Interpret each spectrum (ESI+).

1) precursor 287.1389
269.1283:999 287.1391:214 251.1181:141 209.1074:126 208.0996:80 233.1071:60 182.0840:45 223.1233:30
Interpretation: C16H19N2O3+; most likely C16H18N2O3 as [M+H]+. No structure assigned. Class: Harmala alkaloids. Elutes at 1.4 min.
Ranked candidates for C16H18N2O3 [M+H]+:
  7% 5-(9H-pyrido[3,4-b]indol-1-yl)pentane-1,2,5-triol, OCC(O)CCC(O)c1nccc2c1[nH]c1ccccc12 (in silico)
  5% CC(C(O)CO)C(O)c1nccc2c1[nH]c1ccccc12 (in silico)
  3% OCC(O)C(O)CCc1nccc2c1[nH]c1ccccc12 (in silico)
  85% none of these

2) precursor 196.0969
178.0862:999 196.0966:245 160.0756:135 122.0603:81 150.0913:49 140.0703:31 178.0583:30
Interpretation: C10H14NO3+; most likely C10H13NO3 as [M+H]+. No structure assigned. Elutes at 1.8 min.
Ranked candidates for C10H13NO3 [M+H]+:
  10% CCCNc1c(O)cccc1C(=O)O
  4% 2-(4-hydroxyanilino)butanoic acid, CCC(Nc1ccc(O)cc1)C(=O)O
  86% none of these

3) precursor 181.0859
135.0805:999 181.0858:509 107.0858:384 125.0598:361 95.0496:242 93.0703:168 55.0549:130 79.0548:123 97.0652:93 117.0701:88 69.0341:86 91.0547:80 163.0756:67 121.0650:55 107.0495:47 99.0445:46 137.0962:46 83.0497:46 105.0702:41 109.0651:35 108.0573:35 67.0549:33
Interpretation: Composition C10H13O3+; not identified further. Elutes at 1.7 min.

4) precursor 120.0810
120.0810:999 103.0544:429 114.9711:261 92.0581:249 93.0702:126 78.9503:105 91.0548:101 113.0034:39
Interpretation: Composition C8H10N+; not identified further. Elutes at 1.6 min.

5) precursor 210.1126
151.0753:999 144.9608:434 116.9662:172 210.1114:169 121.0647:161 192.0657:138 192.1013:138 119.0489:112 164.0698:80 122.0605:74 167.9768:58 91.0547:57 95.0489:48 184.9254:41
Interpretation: C11H16NO3+; most likely C11H15NO3 as [M+H]+. No structure assigned. Elutes at 1.1 min.

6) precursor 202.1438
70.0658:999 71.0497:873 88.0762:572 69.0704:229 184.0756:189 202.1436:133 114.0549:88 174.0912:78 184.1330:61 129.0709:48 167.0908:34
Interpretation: C10H20NO3+; most likely C10H19NO3 as [M+H]+. No structure assigned. Elutes at 1.6 min.

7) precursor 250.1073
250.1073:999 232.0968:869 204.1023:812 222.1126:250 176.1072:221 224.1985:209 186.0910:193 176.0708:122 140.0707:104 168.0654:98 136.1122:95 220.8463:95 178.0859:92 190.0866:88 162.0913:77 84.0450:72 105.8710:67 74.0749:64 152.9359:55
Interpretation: Composition C13H16NO4+; not identified further. Elutes at 2.0 min.

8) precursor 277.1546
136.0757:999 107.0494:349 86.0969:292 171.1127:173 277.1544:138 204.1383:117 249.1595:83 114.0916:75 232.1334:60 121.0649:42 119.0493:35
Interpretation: [M+H]+ of Cyclo(Tyr-Leu) (C15H20N2O3); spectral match. CC(C)CC1NC(=O)C(Cc2ccc(O)cc2)NC1=O A positional isomer or stereoisomer could give the same spectrum. Compound class: Organic acids and derivatives > Carboxylic acids and derivatives. Elutes at 1.7 min.

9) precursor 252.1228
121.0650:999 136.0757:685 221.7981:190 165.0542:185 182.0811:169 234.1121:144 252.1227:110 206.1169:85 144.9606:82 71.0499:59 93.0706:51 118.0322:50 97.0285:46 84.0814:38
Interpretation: C13H18NO4+; most likely C13H17NO4 as [M+H]+. No structure assigned. Elutes at 1.8 min.
Ranked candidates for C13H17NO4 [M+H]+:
  20% 5-[2-(4-hydroxyphenyl)ethylamino]-5-oxopentanoic acid, O=C(O)CCCC(=O)NCCc1ccc(O)cc1 (in silico)
  80% none of these

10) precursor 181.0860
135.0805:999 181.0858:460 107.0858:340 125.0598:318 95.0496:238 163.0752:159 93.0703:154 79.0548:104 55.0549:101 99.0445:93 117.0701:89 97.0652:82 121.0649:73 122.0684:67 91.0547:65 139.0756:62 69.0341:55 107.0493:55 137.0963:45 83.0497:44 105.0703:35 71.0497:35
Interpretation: Composition C10H13O3+; not identified further. Elutes at 1.0 min.

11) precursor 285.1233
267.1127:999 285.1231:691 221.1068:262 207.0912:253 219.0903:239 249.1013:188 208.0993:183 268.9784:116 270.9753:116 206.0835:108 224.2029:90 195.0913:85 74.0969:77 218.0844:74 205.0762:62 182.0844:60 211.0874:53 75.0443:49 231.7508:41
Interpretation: C16H17N2O3+; most likely C16H16N2O3 as [M+H]+. No structure assigned. Class: Harmala alkaloids. Elutes at 0.9 min.
Ranked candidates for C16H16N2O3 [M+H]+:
  30% Fusarindole D, O=C(CCC(O)CO)c1nccc2c1[nH]c1ccccc12
  8% Fusarindole E, O=C(c1nccc2c1[nH]c1ccccc12)C(O)CCCO
  3% CC(O)C(O)CC(=O)c1nccc2c1[nH]c1ccccc12 (in silico)
  59% none of these

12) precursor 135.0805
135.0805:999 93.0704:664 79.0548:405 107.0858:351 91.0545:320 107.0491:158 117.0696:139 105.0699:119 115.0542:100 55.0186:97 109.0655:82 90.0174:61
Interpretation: Composition C9H11O+; not identified further. Elutes at 1.5 min.

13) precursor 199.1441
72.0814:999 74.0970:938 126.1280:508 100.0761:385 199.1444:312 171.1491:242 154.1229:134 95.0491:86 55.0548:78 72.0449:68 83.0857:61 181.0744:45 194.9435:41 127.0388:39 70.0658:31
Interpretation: Composition C10H19N2O2+; not identified further. Elutes at 1.8 min.
Ranked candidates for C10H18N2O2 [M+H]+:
  16% 3,6-Diisopropylpiperazine-2,5-dione, CC(C)C1NC(=O)C(C(C)C)NC1=O
  84% none of these

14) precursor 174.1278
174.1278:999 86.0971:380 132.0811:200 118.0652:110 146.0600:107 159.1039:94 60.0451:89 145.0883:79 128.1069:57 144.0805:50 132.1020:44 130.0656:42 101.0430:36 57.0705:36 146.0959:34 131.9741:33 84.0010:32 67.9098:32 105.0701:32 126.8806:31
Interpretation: Composition C12H16N+; not identified further. Elutes at 1.6 min.
Ranked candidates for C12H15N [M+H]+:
  18% 2,2,4-Trimethyl-1,2-dihydroquinoline, CC1=CC(C)(C)Nc2ccccc21
  82% none of these

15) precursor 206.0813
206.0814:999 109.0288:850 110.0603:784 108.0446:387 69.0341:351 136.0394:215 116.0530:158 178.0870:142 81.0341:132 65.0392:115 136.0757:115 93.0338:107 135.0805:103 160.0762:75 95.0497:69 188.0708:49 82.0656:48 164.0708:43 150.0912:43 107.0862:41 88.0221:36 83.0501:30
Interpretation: Composition C11H12NO3+; not identified further. Elutes at 1.2 min.
Ranked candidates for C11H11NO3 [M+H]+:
  16% 1-(4-hydroxyphenyl)-3-methylpyrrolidine-2,5-dione, CC1CC(=O)N(c2ccc(O)cc2)C1=O
  3% 1-(4-hydroxyphenyl)piperidine-2,6-dione, O=C1CCCC(=O)N1c1ccc(O)cc1
  81% none of these

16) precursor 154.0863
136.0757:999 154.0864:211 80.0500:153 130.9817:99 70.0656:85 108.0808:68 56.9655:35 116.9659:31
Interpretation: C8H12NO2+; most likely C8H11NO2 as [M+H]+. No structure assigned. Elutes at 1.9 min.
Ranked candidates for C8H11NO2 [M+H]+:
  7% 1-[5-(hydroxymethyl)-1H-pyrrol-2-yl]propan-1-one, CCC(=O)c1ccc(CO)[nH]1
  4% 4-(1H-pyrrol-2-yl)butanoic acid, O=C(O)CCCc1ccc[nH]1
  89% none of these

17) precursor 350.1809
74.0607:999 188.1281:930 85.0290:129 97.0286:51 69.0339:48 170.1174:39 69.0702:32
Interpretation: Composition C15H28NO8+; not identified further. Elutes at 1.1 min.

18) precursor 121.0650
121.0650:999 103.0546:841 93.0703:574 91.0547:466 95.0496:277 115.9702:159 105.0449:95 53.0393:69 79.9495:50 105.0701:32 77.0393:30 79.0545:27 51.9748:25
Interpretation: Composition C8H9O+; not identified further. Elutes at 1.6 min.

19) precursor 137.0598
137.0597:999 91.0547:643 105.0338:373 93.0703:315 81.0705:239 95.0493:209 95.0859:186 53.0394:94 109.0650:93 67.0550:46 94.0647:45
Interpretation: Composition C8H9O2+; not identified further. Class: Benzene and substituted derivatives. Elutes at 1.8 min.

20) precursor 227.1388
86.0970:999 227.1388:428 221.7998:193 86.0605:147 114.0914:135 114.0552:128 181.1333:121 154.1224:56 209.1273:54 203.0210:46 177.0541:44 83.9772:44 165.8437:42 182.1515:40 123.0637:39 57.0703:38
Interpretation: C11H19N2O3+; most likely C11H18N2O3 as [M+H]+. No structure assigned. Class: Carboxylic acids and derivatives. Elutes at 1.7 min.
Ranked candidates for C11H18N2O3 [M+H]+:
  15% cyclo(L-Leu-L-4-Hyp), CC(C)CC1NC(=O)C2CC(O)CN2C1=O
  11% CC(C)CC1NC(=O)C2C(O)CCN2C1=O
  6% CCC(C)C1NC(=O)C2CC(O)CN2C1=O
  4% CCC(C)C1NC(=O)C2C(O)CCN2C1=O
  3% CC(C)CC1N=C(O)C2CCC(O)N2C1=O
  61% none of these

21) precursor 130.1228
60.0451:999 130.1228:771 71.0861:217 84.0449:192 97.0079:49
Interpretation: C7H16NO+; most likely C7H15NO as [M+H]+. No structure assigned. Elutes at 1.9 min.
Ranked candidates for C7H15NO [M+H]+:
  11% N-(2-methylbutyl)acetamide, CCC(C)CNC(C)=O
  9% N-pentylacetamide, CCCCCNC(C)=O
  7% N-(3-Methylbutyl)acetamide, CC(=O)NCCC(C)C
  73% none of these

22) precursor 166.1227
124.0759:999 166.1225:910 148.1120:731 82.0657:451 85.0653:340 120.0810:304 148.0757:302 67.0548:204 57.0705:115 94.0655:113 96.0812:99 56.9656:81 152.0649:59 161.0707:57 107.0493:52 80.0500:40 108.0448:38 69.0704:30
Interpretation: Composition C10H16NO+; not identified further. Elutes at 2.0 min.

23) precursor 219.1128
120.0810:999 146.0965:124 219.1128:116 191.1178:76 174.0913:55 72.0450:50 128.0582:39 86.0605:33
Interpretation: Composition C12H15N2O2+; not identified further. Class: Carboxylic acids and derivatives. Elutes at 1.6 min.
Ranked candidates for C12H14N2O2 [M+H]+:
  46% Cyclo(L-Phe-Ala), CC1NC(=O)C(Cc2ccccc2)NC1=O
  54% none of these

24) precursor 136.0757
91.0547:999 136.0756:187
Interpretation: Composition C8H10NO+; not identified further. Class: Benzene and substituted derivatives. May be an in-source fragment. Elutes at 1.0 min.

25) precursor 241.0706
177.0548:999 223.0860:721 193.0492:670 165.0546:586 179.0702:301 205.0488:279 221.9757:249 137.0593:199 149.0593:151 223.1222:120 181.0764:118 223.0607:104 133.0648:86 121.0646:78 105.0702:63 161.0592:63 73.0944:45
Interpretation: C11H13O6+; most likely C11H12O6 as [M+H]+. No structure assigned. Elutes at 1.8 min.

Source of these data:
Organisms in the study include: Botrytis cinerea, Bacillus subtilis
Acquired on: Q Exactive HF
Sample metadata: method: C18 LC-MS positive mode, Q Exactive HF, DDA
Data set: Botrytis-Bacillus - Interaction
